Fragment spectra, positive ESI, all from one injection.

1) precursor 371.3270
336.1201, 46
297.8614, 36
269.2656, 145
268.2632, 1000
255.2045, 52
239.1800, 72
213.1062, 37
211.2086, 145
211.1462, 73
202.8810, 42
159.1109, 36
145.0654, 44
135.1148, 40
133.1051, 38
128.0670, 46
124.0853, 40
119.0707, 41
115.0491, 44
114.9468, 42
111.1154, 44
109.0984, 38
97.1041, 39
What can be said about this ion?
Ion formula C21H43N2O3+; adduct and structure open. tR 6.1 min.
Peak formulas, by exact mass: 268.2632: C17H34NO+ | 145.0654: C10H9O+ | 119.0707: C5H11O3+

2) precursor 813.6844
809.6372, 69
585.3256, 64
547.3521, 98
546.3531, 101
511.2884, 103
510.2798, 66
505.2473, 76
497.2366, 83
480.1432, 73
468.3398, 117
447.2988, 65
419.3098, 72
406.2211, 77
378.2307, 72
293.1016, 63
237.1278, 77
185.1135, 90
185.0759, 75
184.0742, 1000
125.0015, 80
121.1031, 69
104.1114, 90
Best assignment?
Lipid: SM 42:2;O2 (C47H93N2O6P, [M+H]+). tR 7.6 min.
Peak formulas, by exact mass: 237.1278: C17H17O+ | 184.0742: C5H15NO4P+

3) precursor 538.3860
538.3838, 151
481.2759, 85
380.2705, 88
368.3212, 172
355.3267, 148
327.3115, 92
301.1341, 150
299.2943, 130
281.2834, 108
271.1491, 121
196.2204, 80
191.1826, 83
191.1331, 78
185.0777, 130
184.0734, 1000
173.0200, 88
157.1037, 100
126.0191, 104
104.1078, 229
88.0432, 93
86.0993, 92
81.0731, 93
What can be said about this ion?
LPC 19:0, C27H56NO7P, [M+H]+; lysophosphatidylcholine by its class-specific fragments. tR 7.7 min.
Peak formulas, by exact mass: 538.3838: C27H57NO7P+ precursor | 299.2943: C19H39O2+ | 281.2834: C19H37O+ | 184.0734: C5H15NO4P+ | 173.0200: C3H10O6P+ | 126.0191: C5H4NO3+ | 104.1078: C5H14NO+

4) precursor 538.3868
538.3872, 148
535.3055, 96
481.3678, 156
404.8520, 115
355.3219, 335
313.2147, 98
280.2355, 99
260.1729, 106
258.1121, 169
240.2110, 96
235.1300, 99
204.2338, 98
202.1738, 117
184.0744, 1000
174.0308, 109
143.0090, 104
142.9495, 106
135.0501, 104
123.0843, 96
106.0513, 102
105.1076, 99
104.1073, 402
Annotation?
Level 3: LPC 19:0 | C27H56NO7P | [M+H]+. tR 7.7 min.
Peak formulas, by exact mass: 538.3872: C27H57NO7P+ precursor | 355.3219: C22H43O3+ | 313.2147: C14H34O5P+ | 174.0308: C6H9NO3P+ | 104.1073: C5H14NO+

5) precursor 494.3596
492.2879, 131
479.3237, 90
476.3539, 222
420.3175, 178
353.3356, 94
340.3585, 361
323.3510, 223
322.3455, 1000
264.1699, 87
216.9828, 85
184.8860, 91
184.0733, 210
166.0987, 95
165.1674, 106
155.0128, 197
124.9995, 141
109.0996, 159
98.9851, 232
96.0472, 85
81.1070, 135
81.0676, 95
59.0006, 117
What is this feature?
Ion formula C25H53NO6P+; adduct and structure open. Likely class: Glycerophospholipids. tR 8.4 min.
Peak formulas, by exact mass: 340.3585: C22H46NO+ | 322.3455: C22H44N+ | 184.0733: C5H15NO4P+ | 124.9995: C2H6O4P+ | 98.9851: H4O4P+

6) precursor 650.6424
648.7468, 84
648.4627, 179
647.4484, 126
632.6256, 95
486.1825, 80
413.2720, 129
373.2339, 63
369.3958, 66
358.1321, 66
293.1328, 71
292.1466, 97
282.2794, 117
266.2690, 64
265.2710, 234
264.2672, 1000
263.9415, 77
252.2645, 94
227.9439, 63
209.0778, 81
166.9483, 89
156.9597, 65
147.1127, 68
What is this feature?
Cer 18:1;O2/24:0, C42H83NO3, [M+H]+; ceramide by its class-specific fragments. tR 10.0 min.
Peak formulas, by exact mass: 282.2794: C18H36NO+

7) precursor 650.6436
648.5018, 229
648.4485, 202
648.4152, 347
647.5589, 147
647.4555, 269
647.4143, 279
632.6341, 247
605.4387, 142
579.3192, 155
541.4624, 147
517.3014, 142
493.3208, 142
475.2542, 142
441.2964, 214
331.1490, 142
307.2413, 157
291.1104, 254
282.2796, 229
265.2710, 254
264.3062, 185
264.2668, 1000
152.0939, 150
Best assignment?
ceramide; Cer 18:1;O2/24:0; C42H83NO3; [M+H]+. tR 10.1 min.
Peak formulas, by exact mass: 632.6341: C42H82NO2+ (H2O lost) | 282.2796: C18H36NO+

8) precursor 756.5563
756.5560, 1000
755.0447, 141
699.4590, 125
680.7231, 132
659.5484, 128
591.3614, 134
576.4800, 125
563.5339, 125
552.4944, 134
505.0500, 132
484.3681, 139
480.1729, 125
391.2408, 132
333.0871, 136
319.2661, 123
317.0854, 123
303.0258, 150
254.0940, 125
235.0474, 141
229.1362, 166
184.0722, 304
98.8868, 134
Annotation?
[M+H]+ of PC 34:3, C42H78NO8P (rule-based lipid annotation). tR 10.3 min.
Peak formulas, by exact mass: 756.5560: C42H79NO8P+ precursor | 576.4800: C39H62NO2+ | 333.0871: C17H18O5P+ | 303.0258: C11H12O8P+ | 254.0940: C12H17NO3P+ | 235.0474: C11H9NO5+• | 184.0722: C9H12O4+•

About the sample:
Organism: Mus musculus
MS platform: maXis
Preparation in this study: Frozen duodenum extracted with methanol-water (7:3); reverse-phase C18 LC-MS on a Bruker maXis impact HD, electrospray positive mode.
Study design: Untargeted metabolomics of duodenum tissue from germ-free and specific-pathogen-free mice to see how the gut microbiota shapes the small-intestine metabolome, including bile acids. Several animals per group, with QC mixes and blanks.
This injection: method: C18 reverse phase, ESI positive, maXis impact HD; extract: methanol-water (7:3); genotype: specific pathogen free; material: duodenum tissue
Dataset: GF vs. SPF Mouse Duodenum
